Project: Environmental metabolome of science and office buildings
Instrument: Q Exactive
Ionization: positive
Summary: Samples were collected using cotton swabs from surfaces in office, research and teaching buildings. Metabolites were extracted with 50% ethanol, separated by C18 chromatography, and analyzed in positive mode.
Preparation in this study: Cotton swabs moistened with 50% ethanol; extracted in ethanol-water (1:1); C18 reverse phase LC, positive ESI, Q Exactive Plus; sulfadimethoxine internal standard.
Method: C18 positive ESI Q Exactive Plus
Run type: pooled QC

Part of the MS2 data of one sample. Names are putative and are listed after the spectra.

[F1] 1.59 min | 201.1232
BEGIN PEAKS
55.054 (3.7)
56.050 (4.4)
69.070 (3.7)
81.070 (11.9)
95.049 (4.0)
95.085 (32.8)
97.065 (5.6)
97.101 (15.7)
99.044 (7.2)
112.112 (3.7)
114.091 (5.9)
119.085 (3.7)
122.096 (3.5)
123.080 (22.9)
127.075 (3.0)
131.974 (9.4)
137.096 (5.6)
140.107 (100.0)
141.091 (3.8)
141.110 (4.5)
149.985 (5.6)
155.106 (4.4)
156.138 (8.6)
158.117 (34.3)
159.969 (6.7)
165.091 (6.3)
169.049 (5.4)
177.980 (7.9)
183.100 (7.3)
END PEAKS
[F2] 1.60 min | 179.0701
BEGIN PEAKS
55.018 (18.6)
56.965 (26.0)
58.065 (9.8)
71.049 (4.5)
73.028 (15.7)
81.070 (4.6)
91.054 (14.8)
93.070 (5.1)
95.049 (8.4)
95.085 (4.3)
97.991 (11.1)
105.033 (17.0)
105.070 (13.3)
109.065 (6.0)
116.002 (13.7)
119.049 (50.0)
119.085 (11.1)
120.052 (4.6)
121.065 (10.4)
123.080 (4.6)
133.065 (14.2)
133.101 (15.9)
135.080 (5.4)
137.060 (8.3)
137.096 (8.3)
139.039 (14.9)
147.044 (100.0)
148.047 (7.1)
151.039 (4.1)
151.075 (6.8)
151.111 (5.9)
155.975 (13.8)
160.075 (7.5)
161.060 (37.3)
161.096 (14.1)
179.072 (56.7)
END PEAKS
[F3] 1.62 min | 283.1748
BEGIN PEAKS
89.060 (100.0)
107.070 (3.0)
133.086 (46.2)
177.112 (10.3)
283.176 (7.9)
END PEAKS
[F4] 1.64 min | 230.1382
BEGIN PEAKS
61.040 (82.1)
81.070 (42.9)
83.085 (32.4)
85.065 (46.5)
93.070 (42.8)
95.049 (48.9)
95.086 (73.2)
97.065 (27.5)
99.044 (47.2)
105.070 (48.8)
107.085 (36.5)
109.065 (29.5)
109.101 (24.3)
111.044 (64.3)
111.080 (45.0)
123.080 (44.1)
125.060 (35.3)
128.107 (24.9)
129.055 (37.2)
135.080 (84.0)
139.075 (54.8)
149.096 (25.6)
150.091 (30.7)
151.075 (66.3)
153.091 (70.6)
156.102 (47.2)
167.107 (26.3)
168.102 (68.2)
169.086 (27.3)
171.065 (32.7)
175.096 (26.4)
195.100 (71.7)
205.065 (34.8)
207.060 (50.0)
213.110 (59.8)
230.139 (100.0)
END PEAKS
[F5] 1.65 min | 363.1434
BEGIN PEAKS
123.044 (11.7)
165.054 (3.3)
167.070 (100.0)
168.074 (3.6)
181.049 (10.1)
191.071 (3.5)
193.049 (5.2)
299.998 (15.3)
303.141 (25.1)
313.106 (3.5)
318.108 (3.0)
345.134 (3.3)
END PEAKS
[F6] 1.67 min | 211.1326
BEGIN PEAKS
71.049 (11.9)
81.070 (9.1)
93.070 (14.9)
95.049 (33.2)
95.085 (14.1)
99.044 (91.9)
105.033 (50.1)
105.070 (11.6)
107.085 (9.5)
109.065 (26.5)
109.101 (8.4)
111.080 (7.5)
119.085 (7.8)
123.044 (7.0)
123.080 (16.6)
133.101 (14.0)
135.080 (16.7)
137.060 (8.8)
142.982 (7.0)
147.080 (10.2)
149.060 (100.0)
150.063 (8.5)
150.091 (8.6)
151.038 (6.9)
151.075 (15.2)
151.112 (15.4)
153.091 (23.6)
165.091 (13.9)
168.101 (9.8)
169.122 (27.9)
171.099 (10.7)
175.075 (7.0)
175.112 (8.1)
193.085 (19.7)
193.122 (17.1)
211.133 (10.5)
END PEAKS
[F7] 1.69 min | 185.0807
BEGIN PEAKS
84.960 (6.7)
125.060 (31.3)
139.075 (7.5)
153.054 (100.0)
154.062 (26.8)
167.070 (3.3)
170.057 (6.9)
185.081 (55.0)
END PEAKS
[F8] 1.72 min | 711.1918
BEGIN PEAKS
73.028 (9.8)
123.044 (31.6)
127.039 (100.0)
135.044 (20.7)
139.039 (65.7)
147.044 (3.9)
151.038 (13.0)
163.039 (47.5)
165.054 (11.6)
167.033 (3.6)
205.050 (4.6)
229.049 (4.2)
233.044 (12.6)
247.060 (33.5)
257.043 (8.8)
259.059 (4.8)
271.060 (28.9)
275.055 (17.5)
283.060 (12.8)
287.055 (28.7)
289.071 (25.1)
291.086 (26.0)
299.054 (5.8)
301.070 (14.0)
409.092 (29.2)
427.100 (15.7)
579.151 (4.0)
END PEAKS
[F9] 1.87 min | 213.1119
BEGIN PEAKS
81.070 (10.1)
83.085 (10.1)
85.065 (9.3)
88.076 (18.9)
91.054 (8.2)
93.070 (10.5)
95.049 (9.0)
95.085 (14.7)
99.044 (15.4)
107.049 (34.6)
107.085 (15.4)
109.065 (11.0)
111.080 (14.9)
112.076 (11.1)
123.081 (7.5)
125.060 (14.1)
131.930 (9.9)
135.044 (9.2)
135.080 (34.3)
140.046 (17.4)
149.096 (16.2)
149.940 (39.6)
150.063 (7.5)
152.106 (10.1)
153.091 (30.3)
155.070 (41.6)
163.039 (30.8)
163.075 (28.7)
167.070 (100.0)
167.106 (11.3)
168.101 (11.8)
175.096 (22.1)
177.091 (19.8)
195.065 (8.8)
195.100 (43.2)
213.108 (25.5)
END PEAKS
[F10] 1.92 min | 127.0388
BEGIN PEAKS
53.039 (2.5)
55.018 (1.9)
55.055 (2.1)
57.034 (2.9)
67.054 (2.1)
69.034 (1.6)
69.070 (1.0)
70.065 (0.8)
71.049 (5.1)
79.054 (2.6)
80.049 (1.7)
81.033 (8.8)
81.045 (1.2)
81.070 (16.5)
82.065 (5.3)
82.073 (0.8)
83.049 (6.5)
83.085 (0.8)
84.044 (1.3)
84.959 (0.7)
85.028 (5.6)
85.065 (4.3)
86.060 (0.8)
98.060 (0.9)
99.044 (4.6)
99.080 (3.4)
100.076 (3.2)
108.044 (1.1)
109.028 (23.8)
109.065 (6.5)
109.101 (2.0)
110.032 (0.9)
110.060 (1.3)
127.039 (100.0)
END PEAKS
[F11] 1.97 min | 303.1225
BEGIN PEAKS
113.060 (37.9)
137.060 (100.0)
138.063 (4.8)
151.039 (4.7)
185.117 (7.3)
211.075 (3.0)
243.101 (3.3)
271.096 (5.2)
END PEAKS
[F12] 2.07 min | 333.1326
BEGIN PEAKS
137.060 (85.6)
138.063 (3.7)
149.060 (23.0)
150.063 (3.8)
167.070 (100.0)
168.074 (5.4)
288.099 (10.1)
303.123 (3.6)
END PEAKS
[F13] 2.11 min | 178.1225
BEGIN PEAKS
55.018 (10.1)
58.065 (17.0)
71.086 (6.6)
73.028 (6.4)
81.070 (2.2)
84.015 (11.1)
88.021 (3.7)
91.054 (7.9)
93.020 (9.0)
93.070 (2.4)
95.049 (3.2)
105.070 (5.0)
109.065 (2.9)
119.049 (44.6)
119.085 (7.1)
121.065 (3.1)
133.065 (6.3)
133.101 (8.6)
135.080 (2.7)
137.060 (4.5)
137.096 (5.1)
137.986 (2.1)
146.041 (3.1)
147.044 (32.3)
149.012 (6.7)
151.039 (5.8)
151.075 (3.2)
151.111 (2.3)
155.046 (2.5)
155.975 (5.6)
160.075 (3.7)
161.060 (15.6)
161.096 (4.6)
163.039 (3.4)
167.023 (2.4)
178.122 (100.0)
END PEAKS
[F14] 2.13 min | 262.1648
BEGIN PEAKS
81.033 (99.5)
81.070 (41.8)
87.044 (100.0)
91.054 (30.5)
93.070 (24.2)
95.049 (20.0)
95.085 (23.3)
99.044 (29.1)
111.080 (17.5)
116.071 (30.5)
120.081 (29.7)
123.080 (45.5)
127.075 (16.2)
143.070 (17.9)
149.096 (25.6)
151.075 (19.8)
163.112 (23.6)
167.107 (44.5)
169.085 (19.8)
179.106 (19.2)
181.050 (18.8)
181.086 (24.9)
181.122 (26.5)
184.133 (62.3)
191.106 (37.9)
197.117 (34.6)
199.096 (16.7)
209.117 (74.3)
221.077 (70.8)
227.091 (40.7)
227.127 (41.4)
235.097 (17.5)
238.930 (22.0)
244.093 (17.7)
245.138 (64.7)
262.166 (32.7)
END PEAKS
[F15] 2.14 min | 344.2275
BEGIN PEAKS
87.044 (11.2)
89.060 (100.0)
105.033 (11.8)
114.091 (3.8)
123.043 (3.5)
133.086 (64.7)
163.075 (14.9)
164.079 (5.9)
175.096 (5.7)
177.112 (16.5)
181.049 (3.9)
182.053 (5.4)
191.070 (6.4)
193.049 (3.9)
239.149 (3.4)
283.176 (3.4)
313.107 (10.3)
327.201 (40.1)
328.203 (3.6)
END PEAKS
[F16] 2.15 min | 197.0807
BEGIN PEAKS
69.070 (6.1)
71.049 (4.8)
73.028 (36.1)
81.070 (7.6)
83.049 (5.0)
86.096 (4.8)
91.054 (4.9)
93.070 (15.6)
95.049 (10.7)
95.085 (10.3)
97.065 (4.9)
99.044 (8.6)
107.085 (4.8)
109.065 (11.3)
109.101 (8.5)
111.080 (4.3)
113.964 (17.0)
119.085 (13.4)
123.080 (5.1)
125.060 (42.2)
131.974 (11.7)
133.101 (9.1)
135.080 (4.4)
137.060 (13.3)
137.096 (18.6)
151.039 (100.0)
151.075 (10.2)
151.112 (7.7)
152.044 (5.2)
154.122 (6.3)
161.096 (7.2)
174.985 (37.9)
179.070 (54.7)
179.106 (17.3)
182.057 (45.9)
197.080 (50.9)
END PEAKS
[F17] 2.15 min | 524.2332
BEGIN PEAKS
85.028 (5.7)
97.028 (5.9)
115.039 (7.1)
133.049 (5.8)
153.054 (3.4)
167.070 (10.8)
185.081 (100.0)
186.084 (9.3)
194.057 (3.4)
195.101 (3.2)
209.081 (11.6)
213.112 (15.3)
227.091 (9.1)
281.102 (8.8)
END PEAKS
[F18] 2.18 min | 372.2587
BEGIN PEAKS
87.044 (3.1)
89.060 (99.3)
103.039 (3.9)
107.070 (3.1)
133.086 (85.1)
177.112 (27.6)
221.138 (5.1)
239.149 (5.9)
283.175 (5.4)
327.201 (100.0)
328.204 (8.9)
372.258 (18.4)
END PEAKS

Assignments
F1 (201.1232): Composition C9H17N2O3+; not identified further. (p = 1.00).
Fragment ions: 56.050 C3H6N+; 81.070 C6H9+; 95.049 C6H7O+; 95.085 C7H11+; 97.065 C6H9O+; 97.101 C7H13+; 99.044 C5H7O2+; 114.091 C6H12NO+; 123.080 C8H11O+; 140.107 C8H14NO+; 158.117 C8H16NO2+
F2 (179.0701): Tentative: Coniferyl aldehyde (C10H10O3, [M+H]+), COc1cc(C=CC=O)ccc1O, or a close isomer.
Fragment ions: 55.018 C3H3O+; 91.054 C7H7+; 93.070 C7H9+; 95.049 C6H7O+; 95.085 C7H11+; 105.070 C8H9+; 109.065 C7H9O+; 119.049 C8H7O+; 121.065 C8H9O+; 123.080 C8H11O+; 133.065 C9H9O+; 135.080 C9H11O+; 137.060 C8H9O2+; 147.044 C9H7O2+; 151.039 C8H7O3+; 151.075 C9H11O2+; 161.060 C10H9O2+; 179.072 C10H11O3+ (precursor)
F3 (283.1748): C12H26O7, seen as [M+H]+. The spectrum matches Hexaethylene glycol, OCCOCCOCCOCCOCCOCCO (MSI level 2).
Fragment ions: 89.060 C4H9O2+ from *CCOCCO; 133.086 C6H13O3+ from *CCOCCOCCO; 177.112 C8H17O4+ from *CCOCCOCCOCCO; 283.176 C12H27O7+ (precursor)
F4 (230.1382): Composition C11H20NO4+; not identified further.
Fragment ions: 81.070 C6H9+; 83.085 C6H11+; 85.065 C5H9O+; 93.070 C7H9+; 95.049 C6H7O+; 95.086 C7H11+; 97.065 C6H9O+; 99.044 C5H7O2+; 105.070 C8H9+; 107.085 C8H11+; 109.065 C7H9O+; 109.101 C8H13+; 111.044 C6H7O2+; 111.080 C7H11O+; 123.080 C8H11O+; 125.060 C7H9O2+; 129.055 C6H9O3+; 135.080 C9H11O+; 139.075 C8H11O2+; 149.096 C10H13O+; 150.091 C9H12NO+; 151.075 C9H11O2+; 153.091 C9H13O2+; 156.102 C8H14NO2+; 167.107 C10H15O2+; 168.102 C9H14NO2+; 169.086 C9H13O3+; 171.065 C8H11O4+; 175.096 C8H15O4+; 230.139 C11H20NO4+ (precursor)
F5 (363.1434): Composition C19H23O7+; not identified further.
Fragment ions: 123.044 C7H7O2+; 167.070 C9H11O3+; 181.049 C9H9O4+; 193.049 C10H9O4+
F6 (211.1326): Composition C12H19O3+; not identified further.
Fragment ions: 71.049 C4H7O+; 81.070 C6H9+; 93.070 C7H9+; 95.049 C6H7O+; 95.085 C7H11+; 99.044 C5H7O2+; 105.033 C7H5O+; 105.070 C8H9+; 107.085 C8H11+; 109.065 C7H9O+; 109.101 C8H13+; 111.080 C7H11O+; 119.085 C9H11+; 123.044 C7H7O2+; 123.080 C8H11O+; 133.101 C10H13+; 135.080 C9H11O+; 137.060 C8H9O2+; 147.080 C10H11O+; 149.060 C9H9O2+; 151.075 C9H11O2+; 151.112 C10H15O+; 153.091 C9H13O2+; 165.091 C10H13O2+; 169.122 C10H17O2+; 175.112 C12H15O+; 193.122 C12H17O2+; 211.133 C12H19O3+ (precursor)
F7 (185.0807): Level 2: 3,4,5-Trimethoxyphenol | C9H12O4 | [M+H]+ | COc1cc(O)cc(OC)c1OC.
Fragment ions: 125.060 C7H9O2+; 153.054 C8H9O3+; 154.062 C8H10O3+•; 185.081 C9H13O4+ (precursor)
F8 (711.1918): C35H35O16+; most likely C35H34O16 as [M+H]+. No structure assigned. Likely class: Flavonoids. (p = 0.97).
Chance of each structure for C35H34O16 [M+H]+: Oc1cc(O)c2c(c1)OC(c1ccc(O)c(O)c1)C(OC1OCC(O)C(O)C1O)C2c1c(O)cc(O)c2c1OC(c1ccc(O)c(O)c1)C(O)C2 (in silico) 16%; Oc1cc(O)c2c(c1)OC(c1ccc(O)c(O)c1)C(O)C2c1c(OC2OCC(O)C(O)C2O)cc(O)c2c1OC(c1ccc(O)c(O)c1)C(O)C2 6%; other 78%
Fragment ions: 73.028 C3H5O2+; 123.044 C7H7O2+; 127.039 C6H7O3+; 135.044 C8H7O2+; 139.039 C7H7O3+; 151.038 C8H7O3+; 163.039 C9H7O3+; 165.054 C9H9O3+; 205.050 C11H9O4+; 229.049 C13H9O4+; 233.044 C12H9O5+; 247.060 C13H11O5+; 271.060 C15H11O5+; 275.055 C14H11O6+; 283.060 C16H11O5+; 287.055 C15H11O6+; 289.071 C15H13O6+; 291.086 C15H15O6+; 299.054 C16H11O6+; 301.070 C16H13O6+; 409.092 C22H17O8+; 427.100 C22H19O9+; 579.151 C30H27O12+
F9 (213.1119): C11H17O4+; most likely C11H16O4 as [M+H]+. No structure assigned. (p = 0.96).
Fragment ions: 81.070 C6H9+; 83.085 C6H11+; 85.065 C5H9O+; 91.054 C7H7+; 93.070 C7H9+; 95.049 C6H7O+; 95.085 C7H11+; 99.044 C5H7O2+; 107.049 C7H7O+; 107.085 C8H11+; 109.065 C7H9O+; 111.080 C7H11O+; 123.081 C8H11O+; 125.060 C7H9O2+; 135.044 C8H7O2+; 135.080 C9H11O+; 140.046 C7H8O3+•; 149.096 C10H13O+; 153.091 C9H13O2+; 155.070 C8H11O3+; 163.075 C10H11O2+; 167.070 C9H11O3+; 167.106 C10H15O2+; 175.096 C8H15O4+; 177.091 C11H13O2+
F10 (127.0388): Composition C6H7O3+; not identified further.
Fragment ions: 53.039 C4H5+; 55.018 C3H3O+; 55.055 C4H7+; 57.034 C3H5O+; 69.034 C4H5O+; 71.049 C4H7O+; 81.033 C5H5O+; 83.049 C5H7O+; 85.028 C4H5O2+; 99.044 C5H7O2+; 109.028 C6H5O2+; 127.039 C6H7O3+ (precursor)
F11 (303.1225): C17H19O5+; most likely C17H18O5 as [M+H]+. No structure assigned. (p = 0.93).
Fragment ions: 113.060 C6H9O2+; 137.060 C8H9O2+; 151.039 C8H7O3+; 271.096 C16H15O4+
F12 (333.1326): Composition C18H21O6+; not identified further. (p = 1.00).
Fragment ions: 137.060 C8H9O2+; 149.060 C9H9O2+; 167.070 C9H11O3+; 288.099 C16H16O5+•
F13 (178.1225): Composition C11H16NO+; not identified further. (p = 0.94).
Chance of each structure for C11H16NO [M]+: trimethyl(phenacyl)azanium, C[N+](C)(C)CC(=O)c1ccccc1 33%; other 67%
Fragment ions: 55.018 C3H3O+; 58.065 C3H8N+; 71.086 C5H11+; 81.070 C6H9+; 91.054 C7H7+; 93.020 C5H3NO+•; 93.070 C7H9+; 95.049 C6H7O+; 105.070 C8H9+; 109.065 C7H9O+; 119.049 C8H7O+; 119.085 C9H11+; 121.065 C8H9O+; 133.065 C9H9O+; 133.101 C10H13+; 135.080 C9H11O+; 137.096 C9H13O+; 151.111 C10H15O+; 161.096 C11H13O+; 178.122 C11H16NO+ (precursor)
F14 (262.1648): Composition C12H24NO5+; not identified further.
Fragment ions: 81.033 C5H5O+; 81.070 C6H9+; 87.044 C4H7O2+; 91.054 C7H7+; 93.070 C7H9+; 95.049 C6H7O+; 95.085 C7H11+; 99.044 C5H7O2+; 111.080 C7H11O+; 123.080 C8H11O+; 127.075 C7H11O2+; 143.070 C7H11O3+; 149.096 C10H13O+; 151.075 C9H11O2+; 163.112 C11H15O+; 167.107 C10H15O2+; 169.085 C9H13O3+; 179.106 C11H15O2+; 181.086 C10H13O3+; 181.122 C11H17O2+; 184.133 C10H18NO2+; 191.106 C12H15O2+; 197.117 C11H17O3+; 199.096 C10H15O4+; 209.117 C12H17O3+; 227.127 C12H19O4+; 245.138 C12H21O5+; 262.166 C12H24NO5+ (precursor)
F15 (344.2275): Best structure, with high confidence: heptaethylene glycol, OCCOCCOCCOCCOCCOCCOCCO (C14H30O8, [M+NH4]+). (p = 0.93).
Chance of each structure for C14H30O8 [M+NH4]+: heptaethylene glycol, OCCOCCOCCOCCOCCOCCOCCO 93%; other 7%
Fragment ions: 87.044 C4H7O2+; 89.060 C4H9O2+ from *CCOCCO; 105.033 C7H5O+; 133.086 C6H13O3+ from *CCOCCOCCO; 163.075 C10H11O2+; 175.096 C8H15O4+; 177.112 C8H17O4+ from *CCOCCOCCOCCO; 327.201 C14H31O8+
F16 (197.0807): Composition C10H13O4+; not identified further. (p = 1.00).
Fragment ions: 69.070 C5H9+; 71.049 C4H7O+; 73.028 C3H5O2+; 81.070 C6H9+; 83.049 C5H7O+; 91.054 C7H7+; 93.070 C7H9+; 95.049 C6H7O+; 95.085 C7H11+; 97.065 C6H9O+; 99.044 C5H7O2+; 107.085 C8H11+; 109.065 C7H9O+; 109.101 C8H13+; 111.080 C7H11O+; 119.085 C9H11+; 123.080 C8H11O+; 125.060 C7H9O2+; 135.080 C9H11O+; 137.060 C8H9O2+; 151.039 C8H7O3+; 151.075 C9H11O2+; 179.070 C10H11O3+; 182.057 C9H10O4+•; 197.080 C10H13O4+ (precursor)
F17 (524.2332): C22H38NO13+; most likely C22H34O13 as [M+NH4]+. No structure assigned.
Fragment ions: 85.028 C4H5O2+; 97.028 C5H5O2+; 115.039 C5H7O3+; 133.049 C5H9O4+; 167.070 C9H11O3+; 185.081 C9H13O4+; 209.081 C11H13O4+; 213.112 C11H17O4+; 227.091 C11H15O5+; 281.102 C14H17O6+
F18 (372.2587): C16H38NO8+; most likely C16H34O8 as [M+NH4]+. No structure assigned.
Chance of each structure for C16H34O8 [M+NH4]+: CCOCCOCCOCCOCCOCCOCCOCCO 20%; other 80%
Fragment ions: 89.060 C4H9O2+; 133.086 C6H13O3+; 177.112 C8H17O4+; 239.149 C10H23O6+; 283.175 C12H27O7+; 327.201 C14H31O8+; 372.258 C16H38NO8+ (precursor)
